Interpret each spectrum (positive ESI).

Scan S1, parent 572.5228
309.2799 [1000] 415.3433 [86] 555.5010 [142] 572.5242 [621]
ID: Likely formula C34H66O5 ([M+NH4]+, ion C34H70NO5+). Likely class: Fatty Acyls. Retention 7.3 min.
Chance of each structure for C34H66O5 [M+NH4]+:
- CCCCCCCCC=CCCCCCCCC(=O)OCCOCCOCCOCCCCCCCCCC (in silico), p=0.20
- none of these, p=0.80
Peak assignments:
- m/z 309.2799 C20H37O2+
- m/z 415.3433 C24H47O5+
- m/z 555.5010 C34H67O5+
- m/z 572.5242 precursor

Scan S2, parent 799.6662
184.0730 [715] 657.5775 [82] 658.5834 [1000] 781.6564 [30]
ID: Lipid: SM 41:2;O2 (C46H91N2O6P, [M+H]+). Sum composition; the individual chains are not resolved. Retention 7.6 min.
Peak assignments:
- m/z 184.0730 C5H15NO4P+

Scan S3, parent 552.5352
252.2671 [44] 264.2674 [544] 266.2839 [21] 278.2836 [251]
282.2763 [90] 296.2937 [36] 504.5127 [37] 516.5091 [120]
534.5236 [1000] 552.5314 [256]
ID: Likely formula C35H69NO3 ([M+H]+, ion C35H70NO3+). Likely class: Sphingolipids. Retention 7.1 min.
Peak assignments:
- m/z 252.2671 C17H34N+
- m/z 264.2674 C18H34N+
- m/z 278.2836 C19H36N+
- m/z 534.5236 C35H68NO2+
- m/z 552.5314 precursor

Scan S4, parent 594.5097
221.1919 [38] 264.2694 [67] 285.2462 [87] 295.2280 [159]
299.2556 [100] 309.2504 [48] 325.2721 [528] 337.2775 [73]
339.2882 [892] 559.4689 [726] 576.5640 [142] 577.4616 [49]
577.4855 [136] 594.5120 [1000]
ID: Lipid: DG 33:3 (C36H64O5, [M+NH4]+). Retention 7.1 min.
Peak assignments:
- m/z 264.2694 C18H34N+
- m/z 295.2280 C18H31O3+
- m/z 325.2721 C20H37O3+
- m/z 339.2882 C21H39O3+
- m/z 559.4689 C36H63O4+
- m/z 577.4855 C36H65O5+
- m/z 594.5120 precursor

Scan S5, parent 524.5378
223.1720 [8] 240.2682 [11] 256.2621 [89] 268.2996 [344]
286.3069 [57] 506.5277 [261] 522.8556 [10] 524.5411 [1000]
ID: Likely formula C34H69NO2 ([M+H]+, ion C34H70NO2+). Retention 7.5 min.
Chance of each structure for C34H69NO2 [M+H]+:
- N-[(2S,3R)-3-hydroxyoctadecan-2-yl]hexadecanamide, CCCCCCCCCCCCCCCC(=O)NC(C)C(O)CCCCCCCCCCCCCCC, p=0.30
- none of these, p=0.70
Peak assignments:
- m/z 256.2621 C16H34NO+
- m/z 268.2996 C18H38N+
- m/z 506.5277 C34H68NO+
- m/z 524.5411 precursor

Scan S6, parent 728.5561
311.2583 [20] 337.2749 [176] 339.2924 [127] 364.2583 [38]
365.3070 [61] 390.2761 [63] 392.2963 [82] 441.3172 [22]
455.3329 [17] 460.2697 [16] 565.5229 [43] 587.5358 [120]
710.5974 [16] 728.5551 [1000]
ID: Likely formula C41H78NO7P ([M+H]+, ion C41H79NO7P+). Likely class: Glycerophospholipids. Retention 7.3 min.
Peak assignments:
- m/z 311.2583 C19H35O3+
- m/z 337.2749 C21H37O3+
- m/z 339.2924 C24H37N+•
- m/z 390.2761 C20H41NO4P+
- m/z 392.2963 C27H38NO+
- m/z 565.5229 C39H67NO+•
- m/z 728.5551 precursor

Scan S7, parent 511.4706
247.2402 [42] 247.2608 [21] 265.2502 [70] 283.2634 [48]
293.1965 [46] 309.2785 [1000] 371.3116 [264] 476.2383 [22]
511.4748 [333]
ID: Ion formula C32H63O4+; adduct and structure open. Another ion of the same compound would help confirm this. Retention 7.6 min.
Peak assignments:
- m/z 283.2634 C18H35O2+
- m/z 309.2785 C20H37O2+
- m/z 511.4748 precursor

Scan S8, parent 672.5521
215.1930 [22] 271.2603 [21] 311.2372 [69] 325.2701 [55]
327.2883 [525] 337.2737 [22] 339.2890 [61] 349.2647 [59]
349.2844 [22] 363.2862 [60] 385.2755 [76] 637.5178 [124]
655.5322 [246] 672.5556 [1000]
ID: Level 3: DG 17:0_22:6 | C42H70O5 | [M+NH4]+. Retention 7.6 min.
Peak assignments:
- m/z 311.2372 C22H31O+
- m/z 327.2883 C20H39O3+
- m/z 337.2737 C21H37O3+
- m/z 339.2890 C21H39O3+
- m/z 385.2755 C25H37O3+
- m/z 637.5178 C42H69O4+
- m/z 655.5322 C42H71O5+
- m/z 672.5556 precursor

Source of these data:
Organism or sample type: Homo sapiens
This injection: medium: delipidated serum DMEM; dose: 200 uM; strain: HuH-7_Lok; material: cells; treatment: BSA-oleic acid; method: positive mode QTOF; genotype: LOC antisense knockdown; time: 24 hours
Data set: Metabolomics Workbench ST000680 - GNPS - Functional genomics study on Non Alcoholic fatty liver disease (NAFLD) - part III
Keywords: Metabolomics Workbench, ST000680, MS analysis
